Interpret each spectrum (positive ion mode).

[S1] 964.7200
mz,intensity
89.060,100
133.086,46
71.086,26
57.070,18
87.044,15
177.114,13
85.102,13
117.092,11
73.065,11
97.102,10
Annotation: Likely formula C48H98O17 ([M+NH4]+, ion C48H102NO17+). RT 5.8 min.
Structure candidates for C48H98O17 [M+NH4]+, most likely first: CCCCCCCCCCCCCCCCOCCOCCOCCOCCOCCOCCOCCOCCOCCOCCOCCOCCOCCOCCOCCOCCO (0.30) | other (0.70)
Annotated peaks: 133.086 C6H13O3+ | 117.092 C6H13O2+ | 97.102 C7H13+ | 89.060 C4H9O2+ | 87.044 C4H7O2+ | 85.102 C6H13+ | 73.065 C4H9O+ | 71.086 C5H11+ | 57.070 C4H9+

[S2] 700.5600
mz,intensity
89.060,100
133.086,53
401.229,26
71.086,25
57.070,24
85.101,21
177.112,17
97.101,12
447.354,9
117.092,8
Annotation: Ion formula C36H78NO11+; adduct and structure open. Likely class: Organooxygen compounds. RT 5.8 min.
Annotated peaks: 177.112 C8H17O4+ | 133.086 C6H13O3+ | 117.092 C6H13O2+ | 97.101 C7H13+ | 89.060 C4H9O2+ | 85.101 C6H13+ | 71.086 C5H11+ | 57.070 C4H9+

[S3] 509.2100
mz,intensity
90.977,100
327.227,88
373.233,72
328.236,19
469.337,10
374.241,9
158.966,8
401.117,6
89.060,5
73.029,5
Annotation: Not annotated. RT 6.2 min.

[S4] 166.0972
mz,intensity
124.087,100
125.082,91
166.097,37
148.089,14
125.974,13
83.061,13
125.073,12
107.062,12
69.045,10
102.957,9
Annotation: Likely formula C8H11N3O ([M+H]+, ion C8H12N3O+). RT 6.3 min.
Structure candidates for C8H11N3O [M+H]+, most likely first: N-(2,5-dimethylpyrimidin-4-yl)acetamide, CC(=O)Nc1nc(C)ncc1C (in silico) (0.09) | CC(=O)Nc1cnc(C)nc1C (in silico) (0.04) | CC(=O)Nc1nc(C)cnc1C (in silico) (0.04) | other (0.83)
Annotated peaks: 166.097 C8H12N3O+ (precursor) | 124.087 C6H10N3+ (C2H2O lost) | 107.062 C6H7N2+ (C2H5NO lost) | 83.061 C4H7N2+ (C4H5NO lost) | 69.045 C3H5N2+ (C5H7NO lost)

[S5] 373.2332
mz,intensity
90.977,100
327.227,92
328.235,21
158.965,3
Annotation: Unknown. RT 6.3 min.

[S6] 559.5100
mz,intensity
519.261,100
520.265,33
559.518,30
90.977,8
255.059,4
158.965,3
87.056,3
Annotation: Not annotated. RT 6.4 min.

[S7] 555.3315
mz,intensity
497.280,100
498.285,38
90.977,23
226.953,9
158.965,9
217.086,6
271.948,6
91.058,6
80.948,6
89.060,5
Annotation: No annotation. RT 6.4 min.

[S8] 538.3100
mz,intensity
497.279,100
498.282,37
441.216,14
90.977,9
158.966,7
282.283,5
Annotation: No annotation. RT 6.4 min.

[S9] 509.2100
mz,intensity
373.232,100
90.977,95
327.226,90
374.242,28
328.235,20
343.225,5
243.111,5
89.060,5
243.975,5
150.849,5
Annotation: Not annotated. RT 6.4 min.

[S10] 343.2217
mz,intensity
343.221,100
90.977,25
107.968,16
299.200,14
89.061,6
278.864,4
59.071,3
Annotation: No confident match or formula. RT 6.5 min.

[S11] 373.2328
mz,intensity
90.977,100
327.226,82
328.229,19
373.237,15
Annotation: Not annotated. RT 6.5 min.

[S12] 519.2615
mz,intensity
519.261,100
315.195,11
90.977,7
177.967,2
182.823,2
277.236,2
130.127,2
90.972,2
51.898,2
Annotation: Unassigned. RT 6.5 min.

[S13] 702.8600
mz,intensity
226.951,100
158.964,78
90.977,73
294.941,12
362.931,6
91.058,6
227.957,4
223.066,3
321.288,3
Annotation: Unassigned. RT 6.6 min.

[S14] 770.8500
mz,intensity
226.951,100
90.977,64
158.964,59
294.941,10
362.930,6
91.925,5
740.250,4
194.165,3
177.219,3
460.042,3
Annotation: No annotation. RT 6.6 min.

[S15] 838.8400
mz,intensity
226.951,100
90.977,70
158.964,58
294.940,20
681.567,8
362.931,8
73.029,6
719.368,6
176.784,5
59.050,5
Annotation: No confident match or formula. RT 6.6 min.

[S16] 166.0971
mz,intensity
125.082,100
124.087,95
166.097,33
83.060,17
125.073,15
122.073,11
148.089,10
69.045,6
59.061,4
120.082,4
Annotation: Likely formula C8H11N3O ([M+H]+, ion C8H12N3O+). RT 6.6 min.
Structure candidates for C8H11N3O [M+H]+, most likely first: N-(2,5-dimethylpyrimidin-4-yl)acetamide, CC(=O)Nc1nc(C)ncc1C (in silico) (0.09) | CC(=O)Nc1cnc(C)nc1C (in silico) (0.04) | CC(=O)Nc1nc(C)cnc1C (in silico) (0.04) | other (0.83)
Annotated peaks: 166.097 C8H12N3O+ (precursor) | 124.087 C6H10N3+ (C2H2O lost) | 83.060 C4H7N2+ (C4H5NO lost) | 69.045 C3H5N2+ (C5H7NO lost) | 59.061 C2H7N2+

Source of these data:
Sample origin: Homo sapiens
Acquired on: Q Exactive
Preparation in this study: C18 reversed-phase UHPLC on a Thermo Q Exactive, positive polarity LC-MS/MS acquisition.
Method: C18 RP-UHPLC, positive mode, Q Exactive
Material: feces
Study: ONR HumanStudy
